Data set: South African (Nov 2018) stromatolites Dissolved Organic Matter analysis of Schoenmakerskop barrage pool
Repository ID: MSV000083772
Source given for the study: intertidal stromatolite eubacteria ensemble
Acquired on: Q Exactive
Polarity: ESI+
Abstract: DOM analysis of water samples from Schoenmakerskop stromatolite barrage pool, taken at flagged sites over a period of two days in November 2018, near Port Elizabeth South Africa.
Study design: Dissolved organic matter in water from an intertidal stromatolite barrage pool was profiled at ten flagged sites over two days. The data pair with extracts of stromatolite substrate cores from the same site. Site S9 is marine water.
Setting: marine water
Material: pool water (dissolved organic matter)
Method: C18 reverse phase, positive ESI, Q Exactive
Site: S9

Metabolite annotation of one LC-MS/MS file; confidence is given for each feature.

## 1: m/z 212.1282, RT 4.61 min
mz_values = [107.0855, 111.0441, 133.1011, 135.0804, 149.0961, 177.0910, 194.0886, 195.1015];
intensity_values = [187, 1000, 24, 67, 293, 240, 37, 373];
ann = ["C8H11+", "C6H7O2+", "", "C9H11O+ loss of C2H7NO2", "C10H13O+ loss of CH5NO2", "C11H13O2+ loss of H2O + NH3", "", "C11H15O3+ loss of NH3"]
-> Likely formula C11H14O3 ([M+NH4]+, ion C11H18NO3+).

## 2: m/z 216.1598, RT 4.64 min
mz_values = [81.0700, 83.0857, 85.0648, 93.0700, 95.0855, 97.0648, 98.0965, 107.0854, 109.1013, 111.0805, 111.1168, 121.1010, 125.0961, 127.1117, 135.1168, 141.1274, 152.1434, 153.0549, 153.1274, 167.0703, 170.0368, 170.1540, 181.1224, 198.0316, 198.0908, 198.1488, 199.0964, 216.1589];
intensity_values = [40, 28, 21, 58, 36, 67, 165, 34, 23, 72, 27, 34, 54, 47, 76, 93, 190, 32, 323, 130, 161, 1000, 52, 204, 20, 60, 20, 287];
ann = ["", "", "", "C7H9+", "", "C6H9O+", "C6H12N+", "", "", "C7H11O+", "", "", "C8H13O+ loss of C3H9NO2", "C8H15O+ loss of C3H7NO2", "C10H15+ loss of CH7NO3", "C9H17O+ loss of C2H5NO2", "C10H18N+ loss of CH2O2 + H2O", "", "C10H17O+ loss of CH5NO2", "", "", "C10H20NO+ loss of CH2O2", "C11H17O2+ loss of H2O + NH3", "", "", "C11H20NO2+ loss of H2O", "", "precursor"]
-> Likely formula C11H21NO3 ([M+H]+, ion C11H22NO3+). Class: Carboxylic acids and derivatives.

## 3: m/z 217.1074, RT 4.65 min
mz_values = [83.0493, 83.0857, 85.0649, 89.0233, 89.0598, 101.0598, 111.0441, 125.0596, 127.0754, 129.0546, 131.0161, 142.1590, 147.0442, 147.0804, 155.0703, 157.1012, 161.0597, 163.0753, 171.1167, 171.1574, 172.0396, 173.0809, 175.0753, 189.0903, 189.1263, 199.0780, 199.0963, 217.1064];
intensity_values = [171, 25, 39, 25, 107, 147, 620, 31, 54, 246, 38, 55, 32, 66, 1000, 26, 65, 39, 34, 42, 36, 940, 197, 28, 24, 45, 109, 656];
ann = ["C5H7O+", "", "", "", "C4H9O2+", "C5H9O2+", "C6H7O2+", "", "C7H11O2+ loss of C3H6O3", "C6H9O3+ loss of C4H8O2", "", "", "", "", "C8H11O3+ loss of C2H6O2", "", "", "", "", "", "", "C8H13O4+ loss of C2H4O", "", "", "", "", "C10H15O4+ loss of H2O", "precursor"]
-> Ion formula C10H17O5+; adduct and structure open.

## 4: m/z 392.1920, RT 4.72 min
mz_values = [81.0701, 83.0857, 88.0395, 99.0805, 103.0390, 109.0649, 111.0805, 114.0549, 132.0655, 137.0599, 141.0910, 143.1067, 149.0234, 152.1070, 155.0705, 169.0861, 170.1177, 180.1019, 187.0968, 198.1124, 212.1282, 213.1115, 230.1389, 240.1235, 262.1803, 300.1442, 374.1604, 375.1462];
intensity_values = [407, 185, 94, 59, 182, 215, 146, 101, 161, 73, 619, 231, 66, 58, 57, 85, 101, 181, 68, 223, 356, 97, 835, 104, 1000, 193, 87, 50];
ann = ["C6H9+", "C6H11+", "C3H6NO2+", "C6H11O+", "C4H7O3+", "C7H9O+", "C7H11O+", "C5H8NO2+", "C5H10NO3+", "C8H9O2+", "C8H13O2+", "C8H15O2+", "C8H5O3+", "C9H14NO+", "C8H11O3+", "C9H13O3+", "C9H16NO2+", "C10H14NO2+", "C9H15O4+", "C10H16NO3+", "C11H18NO3+", "C11H17O4+", "C11H20NO4+", "C12H18NO4+", "C16H24NO2+", "C14H22NO6+ loss of C3H8O3", "", ""]
-> Tentative composition C17H30NO9+.

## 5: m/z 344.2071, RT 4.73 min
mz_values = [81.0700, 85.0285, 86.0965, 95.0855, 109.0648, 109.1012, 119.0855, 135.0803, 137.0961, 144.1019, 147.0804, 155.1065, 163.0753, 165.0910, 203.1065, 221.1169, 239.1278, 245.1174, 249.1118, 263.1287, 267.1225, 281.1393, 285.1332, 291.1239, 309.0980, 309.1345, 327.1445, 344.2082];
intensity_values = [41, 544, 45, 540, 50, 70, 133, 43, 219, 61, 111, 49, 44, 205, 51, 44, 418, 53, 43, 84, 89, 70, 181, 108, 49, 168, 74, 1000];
ann = ["C6H9+", "C4H5O2+", "C5H12N+", "C7H11+", "C7H9O+", "C8H13+", "C9H11+", "C9H11O+", "C9H13O+", "C7H14NO2+", "C10H11O+", "C9H15O2+", "C10H11O2+", "C10H13O2+", "", "", "C13H19O4+", "C15H17O3+ loss of C2H13NO3", "C14H17O4+ loss of C3H13NO2", "C15H19O4+ loss of C2H11NO2", "C14H19O5+ loss of C3H11NO", "C15H21O5+ loss of C2H9NO", "C14H21O6+ loss of C3H9N", "", "", "", "", "precursor"]
-> Fragments are those of a acylcarnitine. Mass fits CAR 10:2;O2, C17H29NO6, as [M+H]+.

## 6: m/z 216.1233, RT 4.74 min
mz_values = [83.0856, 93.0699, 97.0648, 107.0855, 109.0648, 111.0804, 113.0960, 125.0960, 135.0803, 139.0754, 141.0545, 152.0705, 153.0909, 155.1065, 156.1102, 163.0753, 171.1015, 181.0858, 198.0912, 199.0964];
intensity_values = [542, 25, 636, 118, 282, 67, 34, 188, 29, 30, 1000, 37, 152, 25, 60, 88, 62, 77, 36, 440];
ann = ["C6H11+", "", "C6H9O+", "C8H11+", "C7H9O+", "C7H11O+", "", "C8H13O+ loss of C2H5NO3", "", "", "C7H9O3+ loss of C3H9NO", "", "C9H13O2+ loss of CH5NO2", "", "", "C10H11O2+ loss of 2 H2O + NH3", "C9H15O3+ loss of CH3NO", "C10H13O3+ loss of H2O + NH3", "", "C10H15O4+ loss of NH3"]
-> Likely formula C10H14O4 ([M+NH4]+, ion C10H18NO4+).

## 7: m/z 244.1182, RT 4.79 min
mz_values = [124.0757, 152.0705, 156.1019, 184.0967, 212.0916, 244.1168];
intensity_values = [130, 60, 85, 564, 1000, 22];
ann = ["C7H10NO+", "C8H10NO2+ loss of C3H8O3", "C8H14NO2+ loss of C3H4O3", "C9H14NO3+ loss of C2H4O2", "C10H14NO4+ loss of CH4O", "precursor"]
-> Ion formula C11H18NO5+; adduct and structure open.

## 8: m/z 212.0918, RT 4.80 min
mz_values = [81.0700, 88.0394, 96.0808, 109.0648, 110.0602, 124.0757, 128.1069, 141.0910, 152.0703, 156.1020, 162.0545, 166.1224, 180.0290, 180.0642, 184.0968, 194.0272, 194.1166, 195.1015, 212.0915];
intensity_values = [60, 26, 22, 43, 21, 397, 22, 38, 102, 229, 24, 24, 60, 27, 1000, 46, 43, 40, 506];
ann = ["C6H9+", "", "", "C7H9O+", "", "C7H10NO+ loss of C3H4O3", "", "", "C8H10NO2+ loss of C2H4O2", "C8H14NO2+ loss of C2O2", "", "", "", "", "C9H14NO3+ loss of CO", "", "", "", "precursor"]
-> Ion formula C10H14NO4+; adduct and structure open.
